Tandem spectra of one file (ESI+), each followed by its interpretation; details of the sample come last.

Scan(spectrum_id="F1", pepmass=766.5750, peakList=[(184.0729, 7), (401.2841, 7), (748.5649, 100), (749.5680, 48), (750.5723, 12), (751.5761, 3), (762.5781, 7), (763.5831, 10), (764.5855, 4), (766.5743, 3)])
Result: No confident match or formula. tR 9.9 min.

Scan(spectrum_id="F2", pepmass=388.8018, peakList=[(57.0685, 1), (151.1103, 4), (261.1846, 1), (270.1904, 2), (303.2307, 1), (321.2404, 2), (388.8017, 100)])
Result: Unknown. tR 10.2 min.

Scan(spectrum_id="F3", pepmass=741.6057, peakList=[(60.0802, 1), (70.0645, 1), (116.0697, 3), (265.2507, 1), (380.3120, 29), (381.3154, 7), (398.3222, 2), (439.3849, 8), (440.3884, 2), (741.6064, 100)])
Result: No confident match or formula. tR 10.3 min.

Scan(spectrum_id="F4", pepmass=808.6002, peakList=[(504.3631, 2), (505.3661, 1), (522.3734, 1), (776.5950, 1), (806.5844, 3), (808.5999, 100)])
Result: Not annotated. tR 10.6 min.

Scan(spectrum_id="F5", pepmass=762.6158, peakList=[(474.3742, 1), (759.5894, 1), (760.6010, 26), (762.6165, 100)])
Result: No annotation. tR 10.9 min.

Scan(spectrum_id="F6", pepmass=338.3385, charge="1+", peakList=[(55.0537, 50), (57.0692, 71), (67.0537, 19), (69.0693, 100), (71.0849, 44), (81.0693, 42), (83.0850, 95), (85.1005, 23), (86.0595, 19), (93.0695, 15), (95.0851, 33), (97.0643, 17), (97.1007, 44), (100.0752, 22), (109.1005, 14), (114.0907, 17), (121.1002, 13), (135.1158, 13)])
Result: [M+H]+ of FA 22:1 amide, C22H43NO; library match, given at the level the spectrum supports. tR 11.0 min.
Peak formulas, by exact mass: m/z 55.0537 C4H7+ | m/z 57.0692 C4H9+ | m/z 67.0537 C5H7+ | m/z 69.0693 C5H9+ | m/z 71.0849 C5H11+ | m/z 81.0693 C6H9+ | m/z 83.0850 C6H11+ | m/z 85.1005 C6H13+ | m/z 86.0595 C4H8NO+ | m/z 93.0695 C7H9+ | m/z 95.0851 C7H11+ | m/z 97.0643 C6H9O+ | m/z 97.1007 C7H13+ | m/z 100.0752 C5H10NO+ | m/z 109.1005 C8H13+ | m/z 114.0907 C6H12NO+ | m/z 121.1002 C9H13+ | m/z 135.1158 C10H15+

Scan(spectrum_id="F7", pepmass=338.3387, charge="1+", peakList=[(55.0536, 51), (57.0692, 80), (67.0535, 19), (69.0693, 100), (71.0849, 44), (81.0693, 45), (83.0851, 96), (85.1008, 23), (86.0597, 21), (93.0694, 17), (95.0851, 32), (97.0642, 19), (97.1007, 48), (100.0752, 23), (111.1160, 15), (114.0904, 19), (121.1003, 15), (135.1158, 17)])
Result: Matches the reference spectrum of FA 22:1 amide: C22H43NO, ion [M+H]+. tR 11.0 min.
Peak formulas, by exact mass: m/z 55.0536 C4H7+ | m/z 57.0692 C4H9+ | m/z 67.0535 C5H7+ | m/z 69.0693 C5H9+ | m/z 71.0849 C5H11+ | m/z 81.0693 C6H9+ | m/z 83.0851 C6H11+ | m/z 85.1008 C6H13+ | m/z 86.0597 C4H8NO+ | m/z 93.0694 C7H9+ | m/z 95.0851 C7H11+ | m/z 97.0642 C6H9O+ | m/z 97.1007 C7H13+ | m/z 100.0752 C5H10NO+ | m/z 111.1160 C8H15+ | m/z 114.0904 C6H12NO+ | m/z 121.1003 C9H13+ | m/z 135.1158 C10H15+

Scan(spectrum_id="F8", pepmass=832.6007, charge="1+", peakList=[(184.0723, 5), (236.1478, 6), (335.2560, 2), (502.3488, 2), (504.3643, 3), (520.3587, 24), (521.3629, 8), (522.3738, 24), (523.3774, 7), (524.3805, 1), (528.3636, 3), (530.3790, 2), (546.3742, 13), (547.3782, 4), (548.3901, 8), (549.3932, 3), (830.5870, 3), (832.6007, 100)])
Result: Lipid: DGTS 42:10 (C52H81NO7, [M+H]+). tR 11.4 min.
Peak formulas, by exact mass: m/z 236.1478 C10H22NO5+ | m/z 335.2560 C21H35O3+ | m/z 502.3488 C30H48NO5+ | m/z 504.3643 C30H50NO5+ | m/z 520.3587 C30H50NO6+ | m/z 522.3738 C30H52NO6+ | m/z 528.3636 C32H50NO5+ | m/z 530.3790 C32H52NO5+ | m/z 546.3742 C32H52NO6+ | m/z 548.3901 C32H54NO6+ | m/z 832.6007 C52H82NO7+ (precursor)

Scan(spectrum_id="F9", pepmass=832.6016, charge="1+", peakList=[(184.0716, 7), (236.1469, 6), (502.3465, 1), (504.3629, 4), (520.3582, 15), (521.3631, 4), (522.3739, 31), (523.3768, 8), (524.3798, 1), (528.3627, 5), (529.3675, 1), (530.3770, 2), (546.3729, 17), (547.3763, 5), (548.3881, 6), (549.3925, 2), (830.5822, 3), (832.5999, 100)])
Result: Lipid: DGTS 42:10 (C52H81NO7, [M+H]+). tR 11.4 min.
Peak formulas, by exact mass: m/z 236.1469 C10H22NO5+ | m/z 504.3629 C30H50NO5+ | m/z 520.3582 C30H50NO6+ | m/z 522.3739 C30H52NO6+ | m/z 528.3627 C32H50NO5+ | m/z 546.3729 C32H52NO6+ | m/z 832.5999 C52H82NO7+ (precursor)

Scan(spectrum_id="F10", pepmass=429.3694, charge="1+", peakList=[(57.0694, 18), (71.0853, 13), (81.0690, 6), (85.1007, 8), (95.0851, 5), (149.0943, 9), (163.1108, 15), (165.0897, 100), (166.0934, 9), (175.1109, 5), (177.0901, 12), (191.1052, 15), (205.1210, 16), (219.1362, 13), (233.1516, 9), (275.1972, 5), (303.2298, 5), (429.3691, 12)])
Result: Composition C29H49O2+; not identified further. tR 11.6 min.
Peak formulas, by exact mass: m/z 57.0694 C4H9+ | m/z 71.0853 C5H11+ | m/z 81.0690 C6H9+ | m/z 85.1007 C6H13+ | m/z 95.0851 C7H11+ | m/z 149.0943 C10H13O+ | m/z 163.1108 C11H15O+ | m/z 165.0897 C10H13O2+ | m/z 175.1109 C12H15O+ | m/z 177.0901 C11H13O2+ | m/z 191.1052 C12H15O2+ | m/z 205.1210 C13H17O2+ | m/z 219.1362 C14H19O2+ | m/z 233.1516 C15H21O2+ | m/z 303.2298 C20H31O2+ | m/z 429.3691 C29H49O2+ (precursor)
Structure candidates, most likely first: Cc1c(C)c2c(c(C)c1O)C=CC(C)(CCCC(C)CCCC(C)CCCC(C)C)O2 as [M+H]+ (0.12) | Tocopherylquinone, CC1=C(C)C(=O)C(CCC(C)(O)CCCC(C)CCCC(C)CCCC(C)C)=C(C)C1=O as [M+H-H2O]+ (0.09) | Cc1c(C)c2c(c(C)c1O)CCC(C)(CCCC(C)CCCC(C)CCCC(C)(C)O)O2 as [M+H-H2O]+ (0.04) | 13-hydroxy-alpha-tocopherol, Cc1c(C)c2c(c(C)c1O)CCC(C)(CCCC(C)CCCC(C)CCCC(C)CO)O2 as [M+H-H2O]+ (0.03) | other (0.72)

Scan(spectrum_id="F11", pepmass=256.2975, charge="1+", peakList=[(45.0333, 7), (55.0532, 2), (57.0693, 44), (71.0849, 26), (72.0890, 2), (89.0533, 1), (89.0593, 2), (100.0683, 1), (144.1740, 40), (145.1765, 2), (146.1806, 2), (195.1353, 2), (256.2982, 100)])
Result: Composition C17H38N+; not identified further. tR 12.2 min.
Peak formulas, by exact mass: m/z 57.0693 C4H9+ | m/z 71.0849 C5H11+ | m/z 144.1740 C9H22N+ | m/z 256.2982 C17H38N+ (precursor)

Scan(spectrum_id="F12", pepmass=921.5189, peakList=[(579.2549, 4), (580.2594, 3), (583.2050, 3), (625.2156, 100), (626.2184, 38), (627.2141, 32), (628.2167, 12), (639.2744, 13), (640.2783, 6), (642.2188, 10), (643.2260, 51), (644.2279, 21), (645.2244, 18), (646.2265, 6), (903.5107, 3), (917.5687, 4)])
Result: Unassigned. tR 13.2 min.

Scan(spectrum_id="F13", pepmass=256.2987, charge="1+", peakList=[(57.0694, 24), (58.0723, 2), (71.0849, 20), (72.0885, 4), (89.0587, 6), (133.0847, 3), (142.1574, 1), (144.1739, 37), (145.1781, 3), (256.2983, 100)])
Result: Composition C17H38N+; not identified further. Likely class: Organonitrogen compounds. tR 13.4 min.
Peak formulas, by exact mass: m/z 57.0694 C4H9+ | m/z 71.0849 C5H11+ | m/z 144.1739 C9H22N+ | m/z 256.2983 C17H38N+ (precursor)

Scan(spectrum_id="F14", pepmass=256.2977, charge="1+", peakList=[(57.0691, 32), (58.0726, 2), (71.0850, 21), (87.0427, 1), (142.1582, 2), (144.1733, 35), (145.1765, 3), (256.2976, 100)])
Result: Composition C17H38N+; not identified further. tR 15.0 min.
Peak formulas, by exact mass: m/z 57.0691 C4H9+ | m/z 71.0850 C5H11+ | m/z 142.1582 C9H20N+ | m/z 144.1733 C9H22N+ | m/z 256.2976 C17H38N+ (precursor)

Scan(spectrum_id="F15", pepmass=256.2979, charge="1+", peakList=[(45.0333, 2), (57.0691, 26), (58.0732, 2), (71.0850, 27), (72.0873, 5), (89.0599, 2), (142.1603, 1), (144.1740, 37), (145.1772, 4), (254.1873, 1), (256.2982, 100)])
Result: Composition C17H38N+; not identified further. Likely class: Organonitrogen compounds. tR 15.2 min.
Peak formulas, by exact mass: m/z 57.0691 C4H9+ | m/z 71.0850 C5H11+ | m/z 144.1740 C9H22N+ | m/z 256.2982 C17H38N+ (precursor)

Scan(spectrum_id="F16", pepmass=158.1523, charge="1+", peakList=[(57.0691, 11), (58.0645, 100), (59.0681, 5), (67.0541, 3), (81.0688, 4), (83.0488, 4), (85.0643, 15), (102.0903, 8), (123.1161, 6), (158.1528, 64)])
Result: Level 3: related to the [M+H]+ ion of 1,2,2,6,6-Pentamethylpiperidin-4-ol, CN1C(C)(C)CC(O)CC1(C)C, with -CH2 (-14.0157 Da). Ion C9H20NO+, neutral C9H19NO. Likely change: one CH2 fewer (demethylated form or lower homolog). tR 15.5 min.
Peak formulas, by exact mass: m/z 57.0691 C4H9+ | m/z 58.0645 C3H8N+ | m/z 67.0541 C5H7+ (loss of C4H13NO) | m/z 81.0688 C6H9+ (loss of C3H11NO) | m/z 85.0643 C5H9O+ (loss of C4H11N) | m/z 102.0903 C5H12NO+ (loss of C4H8) | m/z 123.1161 C9H15+ (loss of H2O + NH3) | m/z 158.1528 C9H20NO+ (precursor)

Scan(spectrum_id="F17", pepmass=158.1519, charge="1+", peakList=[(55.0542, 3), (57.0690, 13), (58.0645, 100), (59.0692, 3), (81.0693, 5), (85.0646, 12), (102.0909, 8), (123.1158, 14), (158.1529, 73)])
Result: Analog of 1,2,2,6,6-Pentamethylpiperidin-4-ol (CN1C(C)(C)CC(O)CC1(C)C); mass difference -14.0157, -CH2. Formula C9H19NO, [M+H]+. Most simply one CH2 fewer (demethylated form or lower homolog), position undetermined. tR 15.6 min.
Peak formulas, by exact mass: m/z 57.0690 C4H9+ | m/z 58.0645 C3H8N+ | m/z 81.0693 C6H9+ (loss of C3H11NO) | m/z 85.0646 C5H9O+ (loss of C4H11N) | m/z 102.0909 C5H12NO+ (loss of C4H8) | m/z 123.1158 C9H15+ (loss of H2O + NH3) | m/z 158.1529 C9H20NO+ (precursor)

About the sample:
Organisms in the study include: Taonia atomaria, Dictyota dichotoma, Dictyota spiralis, Padina pavonica
Acquired on: HR-LCMS q-Tof
Material: brown alga thallus
Title: 4 seaweed surface and total metabolome Villefranche CMAPO project
MassIVE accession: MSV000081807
